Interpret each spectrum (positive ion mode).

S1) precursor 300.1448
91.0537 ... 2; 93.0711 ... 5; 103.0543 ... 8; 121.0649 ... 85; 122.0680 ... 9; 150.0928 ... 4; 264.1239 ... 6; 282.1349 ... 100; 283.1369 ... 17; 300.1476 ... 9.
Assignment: C14H22NO6+; most likely C14H21NO6 as [M+H]+. No structure assigned. Confidence 1.00. Observed at 0.6 min.
Peaks: 300.1476 = C14H22NO6+ precursor; 282.1349 = C14H20NO5+ (loss of H2O); 264.1239 = C14H18NO4+ (loss of 2 H2O); 121.0649 = C8H9O+ (loss of C6H13NO5); 103.0543 = C8H7+ (loss of C6H15NO6)
Chance of each structure for C14H21NO6 [M+H]+: Oc1ccc(CCNCC2(O)OCC(O)C(O)C2O)cc1 (in silico) 0.06; OCC1OC(O)(CNCCc2ccc(O)cc2)C(O)C1O (in silico) 0.05; something else 0.89

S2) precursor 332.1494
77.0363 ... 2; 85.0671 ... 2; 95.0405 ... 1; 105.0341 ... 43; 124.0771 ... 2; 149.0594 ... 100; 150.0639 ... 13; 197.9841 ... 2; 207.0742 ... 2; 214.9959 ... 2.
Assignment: Ion formula C18H22NO5+; adduct and structure open. Another ion of the same compound would help confirm this. Confidence 0.94. Observed at 0.7 min.
Peaks: 149.0594 = C9H9O2+ (loss of C9H13NO3); 105.0341 = C7H5O+

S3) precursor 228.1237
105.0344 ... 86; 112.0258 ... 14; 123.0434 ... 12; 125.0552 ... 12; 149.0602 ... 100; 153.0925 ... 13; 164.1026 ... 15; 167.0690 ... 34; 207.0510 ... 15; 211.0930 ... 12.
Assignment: Ion formula C11H18NO4+; adduct and structure open. Confidence 0.96. Observed at 0.8 min.
Peaks: 149.0602 = C9H9O2+ (loss of C2H9NO2); 123.0434 = C7H7O2+ (loss of C4H11NO2); 105.0344 = C7H5O+ (loss of C4H13NO3)

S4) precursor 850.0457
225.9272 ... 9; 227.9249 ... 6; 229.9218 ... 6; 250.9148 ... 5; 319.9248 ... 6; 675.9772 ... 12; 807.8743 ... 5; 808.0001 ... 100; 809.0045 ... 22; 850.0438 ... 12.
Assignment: Not annotated. Observed at 1.0 min.

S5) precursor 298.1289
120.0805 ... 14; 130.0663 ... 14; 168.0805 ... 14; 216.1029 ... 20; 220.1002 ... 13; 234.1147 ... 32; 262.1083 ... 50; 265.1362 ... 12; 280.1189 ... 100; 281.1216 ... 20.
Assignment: Ion formula C14H20NO6+; adduct and structure open. Confidence 0.99. Observed at 1.5 min.
Peaks: 280.1189 = C14H18NO5+ (loss of H2O); 262.1083 = C14H16NO4+ (loss of 2 H2O); 216.1029 = C13H14NO2+ (loss of CH6O4); 168.0805 = C12H10N+ (loss of C2H10O6); 120.0805 = C8H10N+ (loss of C6H10O6)

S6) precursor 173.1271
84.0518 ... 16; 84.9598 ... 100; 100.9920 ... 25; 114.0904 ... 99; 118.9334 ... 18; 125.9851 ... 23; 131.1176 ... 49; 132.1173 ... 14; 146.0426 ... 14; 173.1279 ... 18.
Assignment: Unassigned. Observed at 1.7 min.

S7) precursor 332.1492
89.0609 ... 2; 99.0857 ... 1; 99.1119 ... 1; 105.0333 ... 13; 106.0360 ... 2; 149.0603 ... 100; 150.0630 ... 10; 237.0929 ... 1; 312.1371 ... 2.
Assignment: Diethylene glycol dibenzoate, O=C(OCCOCCOC(=O)c1ccccc1)c1ccccc1; C18H18O5, [M+NH4]+. No standard was run. Class: Benzene and substituted derivatives. Confidence 0.97. Observed at 2.0 min.
Peaks: 149.0603 = C9H9O2+ (loss of C9H13NO3); 105.0333 = C7H5O+ benzoyl
Chance of each structure for C18H18O5 [M+NH4]+: Diethylene glycol dibenzoate, O=C(OCCOCCOC(=O)c1ccccc1)c1ccccc1 0.97; something else 0.03

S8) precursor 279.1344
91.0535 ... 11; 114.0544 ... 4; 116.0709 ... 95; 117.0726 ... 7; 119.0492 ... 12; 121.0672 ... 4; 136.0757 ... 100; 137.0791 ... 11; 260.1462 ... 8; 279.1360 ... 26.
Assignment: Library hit: tyrosyl-proline; C14H18N2O4; [M+H]+; NC(Cc1ccc(O)cc1)C(=O)N1CCCC1C(=O)O. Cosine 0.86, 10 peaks. Observed at 2.6 min.
Peaks: 279.1360 = C14H19N2O4+ precursor; 136.0757 = C8H10NO+ tyrosine immonium; 119.0492 = C8H7O+ (loss of C6H12N2O3); 116.0709 = C5H10NO2+ (loss of C9H9NO2); 114.0544 = C5H8NO2+ (loss of C9H11NO2); 91.0535 = C7H7+ benzyl/tropylium

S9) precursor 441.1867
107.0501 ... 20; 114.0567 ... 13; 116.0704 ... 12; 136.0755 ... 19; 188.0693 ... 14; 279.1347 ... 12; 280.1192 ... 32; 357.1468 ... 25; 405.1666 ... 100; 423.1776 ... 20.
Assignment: C20H29N2O9+; most likely C20H28N2O9 as [M+H]+. No structure assigned. Confidence 0.90. Observed at 2.6 min.
Peaks: 423.1776 = C20H27N2O8+ (loss of H2O); 405.1666 = C20H25N2O7+ (loss of 2 H2O); 280.1192 = C14H18NO5+ (loss of C6H11NO4); 279.1347 = C14H19N2O4+ (loss of C6H10O5); 136.0755 = C8H10NO+; 116.0704 = C5H10NO2+; 107.0501 = C7H7O+
Chance of each structure for C20H28N2O9 [M+H]+: O=C(CNC(Cc1ccc(O)cc1)C(=O)N1CCCC1C(=O)O)C(O)C(O)C(O)CO (in silico) 0.07; O=C(O)C1CCCN1C(=O)C(Cc1ccc(O)cc1)NCC1(O)OC(CO)C(O)C1O (in silico) 0.06; something else 0.87

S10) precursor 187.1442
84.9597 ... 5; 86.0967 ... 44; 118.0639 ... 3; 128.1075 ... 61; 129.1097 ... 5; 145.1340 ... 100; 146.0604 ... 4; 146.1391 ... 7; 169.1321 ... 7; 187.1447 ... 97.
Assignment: N-(5-acetamidopentyl)acetamide, CC(=O)NCCCCCNC(C)=O; C9H18N2O2, [M+H]+. No standard was run. Confidence 0.98. Observed at 2.6 min.
Peaks: 187.1447 = C9H19N2O2+ precursor; 145.1340 = C7H17N2O+ (loss of C2H2O); 128.1075 = C7H14NO+ (loss of C2H5NO); 86.0967 = C5H12N+ (loss of C4H7NO2)
Chance of each structure for C9H18N2O2 [M+H]+: N-(5-acetamidopentyl)acetamide, CC(=O)NCCCCCNC(C)=O 0.98; something else 0.02

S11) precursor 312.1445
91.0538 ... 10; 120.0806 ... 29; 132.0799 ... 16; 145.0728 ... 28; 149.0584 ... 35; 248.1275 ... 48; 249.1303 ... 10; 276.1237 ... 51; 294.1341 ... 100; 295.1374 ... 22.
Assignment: C15H22NO6+; most likely C15H21NO6 as [M+H]+. No structure assigned. Confidence 0.97. Observed at 2.6 min.
Peaks: 294.1341 = C15H20NO5+ (loss of H2O); 276.1237 = C15H18NO4+ (loss of 2 H2O); 248.1275 = C14H18NO3+ (loss of CH2O2 + H2O); 132.0799 = C9H10N+ (loss of C6H12O6); 120.0806 = C8H10N+ (loss of C7H12O6); 91.0538 = C7H7+
Chance of each structure for C15H21NO6 [M+H]+: CC1OC(O)(CNC(Cc2ccccc2)C(=O)O)C(O)C1O (in silico) 0.13; something else 0.87

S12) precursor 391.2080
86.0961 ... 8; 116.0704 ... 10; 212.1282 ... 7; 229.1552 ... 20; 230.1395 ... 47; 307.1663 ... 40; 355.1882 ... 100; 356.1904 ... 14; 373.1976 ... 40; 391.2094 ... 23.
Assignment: C17H31N2O8+; most likely C17H30N2O8 as [M+H]+. No structure assigned. Confidence 0.91. Observed at 2.6 min.
Peaks: 391.2094 = C17H31N2O8+ precursor; 373.1976 = C17H29N2O7+ (loss of H2O); 355.1882 = C17H27N2O6+ (loss of 2 H2O); 307.1663 = C16H23N2O4+ (loss of CH8O4); 230.1395 = C11H20NO4+ (loss of C6H11NO4); 229.1552 = C11H21N2O3+ (loss of C6H10O5); 212.1282 = C11H18NO3+ (loss of C6H13NO5); 116.0704 = C5H10NO2+; 86.0961 = C5H12N+
Chance of each structure for C17H30N2O8 [M+H]+: CC(C)CC(NCC(=O)C(O)C(O)C(O)CO)C(=O)N1CCCC1C(=O)O (in silico) 0.17; CCC(C)C(NCC(=O)C(O)C(O)C(O)CO)C(=O)N1CCCC1C(=O)O (in silico) 0.03; something else 0.80

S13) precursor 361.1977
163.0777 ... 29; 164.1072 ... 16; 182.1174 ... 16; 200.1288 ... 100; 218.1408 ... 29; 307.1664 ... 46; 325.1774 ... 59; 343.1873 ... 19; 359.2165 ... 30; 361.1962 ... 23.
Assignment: C16H29N2O7+; most likely C16H28N2O7 as [M+H]+. No structure assigned. Confidence 0.72. Observed at 2.7 min.
Peaks: 361.1962 = C16H29N2O7+ precursor; 343.1873 = C16H27N2O6+ (loss of H2O); 325.1774 = C16H25N2O5+ (loss of 2 H2O); 307.1664 = C16H23N2O4+ (loss of 3 H2O); 218.1408 = C13H18N2O+•; 200.1288 = C10H18NO3+ (loss of C6H11NO4); 182.1174 = C10H16NO2+ (loss of C6H13NO5); 164.1072 = C10H14NO+ (loss of C6H15NO6)

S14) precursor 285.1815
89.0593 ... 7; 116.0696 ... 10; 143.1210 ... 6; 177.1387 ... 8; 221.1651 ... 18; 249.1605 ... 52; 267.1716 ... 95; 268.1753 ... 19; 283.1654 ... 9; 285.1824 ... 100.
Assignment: C14H25N2O4+; most likely C14H24N2O4 as [M+H]+. No structure assigned. Confidence 0.87. Observed at 2.7 min.
Peaks: 285.1824 = C14H25N2O4+ precursor; 267.1716 = C14H23N2O3+ (loss of H2O); 249.1605 = C14H21N2O2+ (loss of 2 H2O); 221.1651 = C13H21N2O+ (loss of CH2O2 + H2O); 177.1387 = C11H17N2+ (loss of C3H8O4)

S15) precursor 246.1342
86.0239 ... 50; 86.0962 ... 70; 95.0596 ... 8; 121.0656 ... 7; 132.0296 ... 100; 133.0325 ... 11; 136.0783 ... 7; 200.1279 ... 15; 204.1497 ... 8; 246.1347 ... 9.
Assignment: C11H20NO5+; most likely C11H19NO5 as [M+H]+. No structure assigned. Class: Carboxylic acids and derivatives. Confidence 0.92. Observed at 2.7 min.
Peaks: 246.1347 = C11H20NO5+ precursor; 200.1279 = C10H18NO3+ (loss of CH2O2); 132.0296 = C4H6NO4+ (loss of C7H14O); 121.0656 = C8H9O+ (loss of C3H11NO4); 86.0962 = C5H12N+ (loss of C6H8O5); 86.0239 = C3H4NO2+ (loss of C8H16O3)
Chance of each structure for C11H19NO5 [M+H]+: CCCCCC(=O)CC(NCC(=O)O)C(=O)O (in silico) 0.20; something else 0.80

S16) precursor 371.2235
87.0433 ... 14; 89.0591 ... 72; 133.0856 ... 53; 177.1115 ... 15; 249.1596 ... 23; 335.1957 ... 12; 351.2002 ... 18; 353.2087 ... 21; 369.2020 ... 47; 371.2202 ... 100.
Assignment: Unknown. Observed at 2.8 min.

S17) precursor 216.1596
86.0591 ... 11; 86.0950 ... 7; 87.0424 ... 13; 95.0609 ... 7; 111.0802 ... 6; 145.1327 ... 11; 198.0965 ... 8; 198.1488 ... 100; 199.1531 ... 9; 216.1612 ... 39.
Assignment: Ion formula C11H22NO3+; adduct and structure open. Confidence 0.99. Observed at 2.8 min.
Peaks: 216.1612 = C11H22NO3+ precursor; 198.1488 = C11H20NO2+ (loss of H2O); 111.0802 = C7H11O+ (loss of C4H11NO2)

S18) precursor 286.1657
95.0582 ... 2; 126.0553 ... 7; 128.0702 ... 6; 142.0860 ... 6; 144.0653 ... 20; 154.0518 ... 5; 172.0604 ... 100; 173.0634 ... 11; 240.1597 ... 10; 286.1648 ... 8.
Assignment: C14H24NO5+; most likely C14H23NO5 as [M+H]+. No structure assigned. Confidence 0.96. Observed at 2.8 min.
Peaks: 240.1597 = C13H22NO3+ (loss of CH2O2); 172.0604 = C7H10NO4+ (loss of C7H14O); 144.0653 = C6H10NO3+ (loss of C8H14O2); 142.0860 = C7H12NO2+ (loss of C7H12O3); 128.0702 = C6H10NO2+ (loss of C8H14O3); 126.0553 = C6H8NO2+ (loss of C8H16O3)

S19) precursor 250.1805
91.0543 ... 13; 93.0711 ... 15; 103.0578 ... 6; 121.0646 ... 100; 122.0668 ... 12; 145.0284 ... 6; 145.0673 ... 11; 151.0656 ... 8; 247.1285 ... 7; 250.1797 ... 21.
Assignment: Ion formula C15H24NO2+; adduct and structure open. Confidence 1.00. Observed at 3.0 min.
Peaks: 250.1797 = C15H24NO2+ precursor; 121.0646 = C8H9O+ (loss of C7H15NO); 91.0543 = C7H7+ (loss of C8H17NO2)

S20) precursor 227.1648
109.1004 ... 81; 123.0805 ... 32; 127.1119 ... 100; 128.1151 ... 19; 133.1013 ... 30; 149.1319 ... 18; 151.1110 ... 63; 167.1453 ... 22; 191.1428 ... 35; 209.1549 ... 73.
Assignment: C13H23O3+; most likely C13H22O3 as [M+H]+. No structure assigned. Confidence 0.92. Observed at 3.0 min.
Peaks: 191.1428 = C13H19O+ (loss of 2 H2O); 151.1110 = C10H15O+ (loss of C3H8O2); 149.1319 = C11H17+ (loss of C2H6O3); 133.1013 = C10H13+ (loss of C3H10O3); 127.1119 = C8H15O+ (loss of C5H8O2); 123.0805 = C8H11O+ (loss of C5H12O2); 109.1004 = C8H13+ (loss of C5H10O3)

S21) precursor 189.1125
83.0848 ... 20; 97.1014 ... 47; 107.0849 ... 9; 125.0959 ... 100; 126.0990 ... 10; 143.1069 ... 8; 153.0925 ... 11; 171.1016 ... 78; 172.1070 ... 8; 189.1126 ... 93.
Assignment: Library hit: Azelaic acid; C9H16O4; [M+H]+; C(CCCCCC(=O)O)CC(=O)O. Shorthand FA 9:1;O2. Observed at 3.0 min.
Peaks: 189.1126 = C9H17O4+ precursor; 171.1016 = C9H15O3+ (loss of H2O); 143.1069 = C8H15O2+ (loss of CH2O2); 125.0959 = C8H13O+ (loss of CH2O2 + H2O); 107.0849 = C8H11+ (loss of CH6O4); 97.1014 = C7H13+ (loss of C2H4O4); 83.0848 = C6H11+ (loss of C3H6O4)

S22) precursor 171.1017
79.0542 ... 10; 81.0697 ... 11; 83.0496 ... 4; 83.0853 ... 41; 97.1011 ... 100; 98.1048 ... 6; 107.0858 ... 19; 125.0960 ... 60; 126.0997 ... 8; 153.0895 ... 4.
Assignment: Ion formula C9H15O3+; adduct and structure open. Confidence 1.00. Observed at 3.0 min.
Peaks: 125.0960 = C8H13O+ (loss of CH2O2); 107.0858 = C8H11+ (loss of CH2O2 + H2O); 97.1011 = C7H13+ (loss of C2H2O3); 83.0853 = C6H11+ (loss of C3H4O3); 81.0697 = C6H9+ (loss of C3H6O3); 79.0542 = C6H7+ (loss of C3H8O3)

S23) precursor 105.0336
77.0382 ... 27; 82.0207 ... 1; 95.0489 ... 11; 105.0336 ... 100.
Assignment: Ion formula C7H5O+; adduct and structure open. May be an in-source fragment. Confidence 0.98. Observed at 3.1 min.
Peaks: 105.0336 = C7H5O+ precursor; 77.0382 = C6H5+ (loss of CO)

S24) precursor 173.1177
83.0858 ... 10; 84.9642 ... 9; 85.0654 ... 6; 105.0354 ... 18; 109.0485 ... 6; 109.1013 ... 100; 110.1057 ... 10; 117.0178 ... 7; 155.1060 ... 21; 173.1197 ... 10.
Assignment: C9H17O3+; most likely C9H16O3 as [M+H]+. No structure assigned. Confidence 0.95. Observed at 3.2 min.
Peaks: 155.1060 = C9H15O2+ (loss of H2O); 109.1013 = C8H13+ (loss of CH2O2 + H2O); 85.0654 = C5H9O+ (loss of C4H8O2); 83.0858 = C6H11+ (loss of C3H6O3)
Chance of each structure for C9H16O3 [M+H]+: Hexacyclonate, O=C(O)CC1(CO)CCCCC1 0.11; 3-hydroxy-2,2,3-trimethylcyclopentane-1-carboxylic acid, CC1(O)CCC(C(=O)O)C1(C)C 0.04; something else 0.85

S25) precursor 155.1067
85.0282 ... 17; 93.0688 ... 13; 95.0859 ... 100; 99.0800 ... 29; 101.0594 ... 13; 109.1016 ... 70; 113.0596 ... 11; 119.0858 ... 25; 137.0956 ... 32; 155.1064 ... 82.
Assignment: Ion formula C9H15O2+; adduct and structure open. Confidence 1.00. Observed at 3.2 min.
Peaks: 155.1064 = C9H15O2+ precursor; 137.0956 = C9H13O+ (loss of H2O); 119.0858 = C9H11+ (loss of 2 H2O); 113.0596 = C6H9O2+ (loss of C3H6); 109.1016 = C8H13+ (loss of CH2O2); 101.0594 = C5H9O2+ (loss of C4H6); 99.0800 = C6H11O+ (loss of C3H4O); 95.0859 = C7H11+ (loss of C2H4O2); 85.0282 = C4H5O2+ (loss of C5H10)

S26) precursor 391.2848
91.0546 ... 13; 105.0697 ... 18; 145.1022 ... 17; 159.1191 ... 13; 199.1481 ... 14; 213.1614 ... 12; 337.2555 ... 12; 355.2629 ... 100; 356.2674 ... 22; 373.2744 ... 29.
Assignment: Ion formula C24H39O4+; adduct and structure open. Class: Steroids and steroid derivatives. Confidence 1.00. Observed at 3.5 min.
Peaks: 373.2744 = C24H37O3+ (loss of H2O); 355.2629 = C24H35O2+ (loss of 2 H2O); 199.1481 = C15H19+ (loss of C9H20O4); 145.1022 = C11H13+; 105.0697 = C8H9+; 91.0546 = C7H7+

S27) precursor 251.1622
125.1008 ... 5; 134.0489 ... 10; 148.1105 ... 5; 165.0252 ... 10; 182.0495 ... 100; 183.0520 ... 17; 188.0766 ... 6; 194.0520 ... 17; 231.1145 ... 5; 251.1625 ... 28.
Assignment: Unassigned. Observed at 3.5 min.

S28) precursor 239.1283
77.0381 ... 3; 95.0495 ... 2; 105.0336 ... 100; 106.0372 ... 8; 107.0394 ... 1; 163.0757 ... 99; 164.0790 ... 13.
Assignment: C13H19O4+; most likely C13H18O4 as [M+H]+. No structure assigned. Confidence 1.00. Observed at 3.5 min.
Peaks: 163.0757 = C10H11O2+ (loss of C3H8O2); 105.0336 = C7H5O+ (loss of C6H14O3)
Chance of each structure for C13H18O4 [M+H]+: 1-(2-hydroxypropoxy)propan-2-yl benzoate, CC(O)COCC(C)OC(=O)c1ccccc1 0.30; 3-(3-hydroxypropoxy)propyl benzoate, O=C(OCCCOCCCO)c1ccccc1 0.12; 2-(2-hydroxypropoxy)propyl benzoate, CC(O)COC(C)COC(=O)c1ccccc1 0.06; 1-(1-hydroxypropan-2-yloxy)propan-2-yl benzoate, CC(CO)OCC(C)OC(=O)c1ccccc1 0.06; 2-(1-hydroxypropan-2-yloxy)propyl benzoate, CC(CO)OC(C)COC(=O)c1ccccc1 0.03; something else 0.43

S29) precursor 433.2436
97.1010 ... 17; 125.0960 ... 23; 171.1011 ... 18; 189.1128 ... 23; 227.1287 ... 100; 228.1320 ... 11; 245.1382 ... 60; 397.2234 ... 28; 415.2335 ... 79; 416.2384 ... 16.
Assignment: Ion formula probably C21H37O9+. Observed at 3.7 min.
Peaks: 415.2335 = C21H35O8+ (loss of H2O); 397.2234 = C21H33O7+ (loss of 2 H2O); 245.1382 = C12H21O5+ (loss of C9H16O4); 227.1287 = C12H19O4+; 189.1128 = C9H17O4+; 171.1011 = C9H15O3+; 125.0960 = C8H13O+; 97.1010 = C7H13+

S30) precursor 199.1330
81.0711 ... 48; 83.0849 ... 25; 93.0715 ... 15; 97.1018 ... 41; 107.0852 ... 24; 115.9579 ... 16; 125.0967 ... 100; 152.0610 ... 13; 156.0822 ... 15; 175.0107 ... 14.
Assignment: Ion formula C11H19O3+; adduct and structure open. Confidence 1.00. Observed at 3.7 min.
Peaks: 125.0967 = C8H13O+ (loss of C3H6O2); 107.0852 = C8H11+ (loss of C3H8O3); 97.1018 = C7H13+ (loss of C4H6O3); 83.0849 = C6H11+ (loss of C5H8O3)

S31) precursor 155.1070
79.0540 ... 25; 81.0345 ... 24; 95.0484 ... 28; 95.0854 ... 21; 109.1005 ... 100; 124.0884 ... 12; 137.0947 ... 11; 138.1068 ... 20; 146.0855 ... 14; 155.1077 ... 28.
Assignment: Ion formula C9H15O2+; adduct and structure open. Confidence 1.00. Observed at 3.8 min.
Peaks: 155.1077 = C9H15O2+ precursor; 109.1005 = C8H13+ (loss of CH2O2); 95.0854 = C7H11+ (loss of C2H4O2); 95.0484 = C6H7O+ (loss of C3H8O); 81.0345 = C5H5O+ (loss of C4H10O); 79.0540 = C6H7+ (loss of C3H8O2)
Chance of each structure for C9H14O2 [M+H]+: 5-pentyl-3H-furan-2-one, CCCCCC1=CCC(=O)O1 0.36; Boschnialactone, CC1CCC2CC(=O)OCC12 0.07; 6-methyl-5-propyl-3,4-dihydropyran-2-one, CCCC1=C(C)OC(=O)CC1 0.04; (2-Hydroxymethyl-cyclohexyl)-acetic acid lactone, O=C1CC2CCCCC2CO1 0.03; something else 0.50

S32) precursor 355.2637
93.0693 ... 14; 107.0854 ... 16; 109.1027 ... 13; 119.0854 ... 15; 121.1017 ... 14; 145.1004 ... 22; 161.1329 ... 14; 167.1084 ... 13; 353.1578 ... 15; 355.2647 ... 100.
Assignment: Ion formula C24H35O2+; adduct and structure open. Confidence 1.00. Observed at 4.0 min.
Peaks: 355.2647 = C24H35O2+ precursor; 161.1329 = C12H17+ (loss of C12H18O2); 145.1004 = C11H13+; 121.1017 = C9H13+; 119.0854 = C9H11+; 107.0854 = C8H11+; 93.0693 = C7H9+
Chance of each structure for C24H38O4 [M+H-2H2O]+: Apocholic acid, CC(CCC(=O)O)C1CCC2=C3CCC4CC(O)CCC4(C)C3CC(O)C21C 0.08; CC(CCC(=O)O)C1CCC2C3C(O)CC4CCC=CC4(C)C3CC(O)C12C 0.08; something else 0.84

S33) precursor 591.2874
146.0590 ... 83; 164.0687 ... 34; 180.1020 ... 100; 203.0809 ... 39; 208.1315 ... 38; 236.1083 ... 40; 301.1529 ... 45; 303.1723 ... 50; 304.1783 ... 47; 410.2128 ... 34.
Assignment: Unassigned. Observed at 4.1 min.

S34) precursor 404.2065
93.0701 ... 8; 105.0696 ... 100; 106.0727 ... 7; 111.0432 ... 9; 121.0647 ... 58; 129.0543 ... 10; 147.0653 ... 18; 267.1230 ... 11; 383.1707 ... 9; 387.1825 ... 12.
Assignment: C22H30NO6+; most likely C22H26O6 as [M+NH4]+. No structure assigned. Confidence 0.92. Observed at 4.1 min.
Peaks: 267.1230 = C14H19O5+ (loss of C8H11NO); 147.0653 = C6H11O4+; 129.0543 = C6H9O3+; 121.0647 = C8H9O+; 111.0432 = C6H7O2+; 105.0696 = C8H9+; 93.0701 = C7H9+
Chance of each structure for C22H26O6 [M+NH4]+: Cc1ccc(C2OC3COC(c4ccc(C)cc4)OC3C(C(O)CO)O2)cc1 0.47; Cc1ccc(C2OCC(C(O)C(O)C3COC(c4ccc(C)cc4)O3)O2)cc1 0.09; Cc1ccccc1C1OC2COC(c3ccccc3C)OC2C(C(O)CO)O1 0.04; Cc1ccc(C2OCC(C3OC(c4ccc(C)cc4)OC3C(O)CO)O2)cc1 0.03; something else 0.37

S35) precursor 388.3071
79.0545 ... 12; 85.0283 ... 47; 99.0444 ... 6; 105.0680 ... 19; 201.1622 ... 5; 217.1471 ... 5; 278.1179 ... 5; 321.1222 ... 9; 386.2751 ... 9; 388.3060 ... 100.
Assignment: Level 3: CAR 14:0;O | C21H41NO5 | [M+H]+. Observed at 4.2 min.
Peaks: 388.3060 = C21H42NO5+ precursor; 99.0444 = C5H7O2+; 85.0283 = C4H5O2+; 79.0545 = C6H7+

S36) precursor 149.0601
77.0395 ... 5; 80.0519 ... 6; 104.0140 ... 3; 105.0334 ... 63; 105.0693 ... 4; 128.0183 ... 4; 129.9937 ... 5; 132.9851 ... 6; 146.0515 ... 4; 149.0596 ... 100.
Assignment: C9H9O2+; most likely C9H8O2 as [M+H]+. No structure assigned. Confidence 0.99. Observed at 4.2 min.
Peaks: 149.0596 = C9H9O2+ precursor; 105.0693 = C8H9+ (loss of CO2); 105.0334 = C7H5O+ (loss of C2H4O); 77.0395 = C6H5+ (loss of C3H4O2)
Chance of each structure for C9H8O2 [M+H]+: Cinnamic acid, O=C(O)C=Cc1ccccc1 0.31; Vinyl benzoate, C=COC(=O)c1ccccc1 0.09; something else 0.60

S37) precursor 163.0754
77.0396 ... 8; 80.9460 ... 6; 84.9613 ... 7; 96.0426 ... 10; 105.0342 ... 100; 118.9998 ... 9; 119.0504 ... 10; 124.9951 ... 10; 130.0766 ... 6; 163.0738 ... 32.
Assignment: C10H11O2+; most likely C10H10O2 as [M+H]+. No structure assigned. Confidence 0.97. Observed at 4.5 min.
Peaks: 163.0738 = C10H11O2+ precursor; 105.0342 = C7H5O+ (loss of C3H6O); 77.0396 = C6H5+ (loss of C4H6O2)
Chance of each structure for C10H10O2 [M+H]+: Benzoylacetone, CC(=O)CC(=O)c1ccccc1 0.44; 1-(7-methoxycyclohepta-1,3,4,6-tetraen-1-yl)ethanone, COC1=CC=C=CC=C1C(C)=O 0.15; COC#Cc1ccc(OC)cc1 0.09; something else 0.32

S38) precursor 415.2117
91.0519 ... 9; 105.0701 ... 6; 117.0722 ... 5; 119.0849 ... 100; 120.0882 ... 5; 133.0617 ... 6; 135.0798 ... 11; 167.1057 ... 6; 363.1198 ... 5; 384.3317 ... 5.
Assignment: Ion formula C24H31O6+; adduct and structure open. Confidence 0.99. Observed at 4.5 min.
Peaks: 135.0798 = C9H11O+; 119.0849 = C9H11+; 105.0701 = C8H9+

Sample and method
Source: Homo sapiens
Acquired on: maXis
Sample: clinical group: vaginal birth; material: stool; treatment: antibiotic use within <6 months; extract: 90% EtOH
Study: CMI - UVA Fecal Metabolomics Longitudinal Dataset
